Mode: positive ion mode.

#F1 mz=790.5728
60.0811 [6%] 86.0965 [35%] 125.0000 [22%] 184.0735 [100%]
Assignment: Assigned ions: 184.0735 C5H15NO4P+, 125.0000 C2H6O4P+, 86.0965 C5H12N+, 60.0811 C3H10N+. Level 3: PC O-38:7 | C46H80NO7P | [M+H]+. Retention time: 4.7 min.

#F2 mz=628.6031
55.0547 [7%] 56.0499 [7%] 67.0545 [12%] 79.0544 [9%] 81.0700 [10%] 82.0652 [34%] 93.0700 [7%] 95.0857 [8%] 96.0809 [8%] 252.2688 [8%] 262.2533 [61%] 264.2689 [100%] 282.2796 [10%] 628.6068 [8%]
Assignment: Fragments: 264.2689 C18H34N+, 262.2533 C18H32N+. [M+H-H2O]+ of Cer 42:3;O2, C42H79NO3 (rule-based lipid annotation). Retention time: 4.8 min.

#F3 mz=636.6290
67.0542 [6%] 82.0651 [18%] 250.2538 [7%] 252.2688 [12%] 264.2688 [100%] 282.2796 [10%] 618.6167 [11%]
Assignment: Head-group and chain ions give ceramide: Cer 18:1;O2/23:0, C41H81NO3, [M+H]+. Retention time: 4.8 min.

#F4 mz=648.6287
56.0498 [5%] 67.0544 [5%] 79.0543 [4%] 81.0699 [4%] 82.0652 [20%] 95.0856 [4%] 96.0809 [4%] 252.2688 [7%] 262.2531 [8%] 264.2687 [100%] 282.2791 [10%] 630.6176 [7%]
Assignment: Level 3: Cer 18:1;O2/24:1 | C42H81NO3 | [M+H]+. Retention time: 5.1 min.

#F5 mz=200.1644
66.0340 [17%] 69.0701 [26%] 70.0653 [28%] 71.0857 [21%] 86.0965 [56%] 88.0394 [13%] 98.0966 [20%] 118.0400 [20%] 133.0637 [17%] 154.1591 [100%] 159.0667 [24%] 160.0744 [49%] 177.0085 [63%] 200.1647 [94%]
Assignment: Composition C11H22NO2+; not identified further. Estimated probability 0.99. Retention time: 5.3 min.

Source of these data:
Sample origin: Mus musculus
MS platform: Q Exactive
Setting: 5 cm from anus
Treatment: Trypanosoma cruzi infection
Health: Chagas disease
Time: 12 days post infection
Material: large intestine tissue
Method: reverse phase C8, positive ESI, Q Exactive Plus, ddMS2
Data set: Mice GIMap Large-Intestine Positive
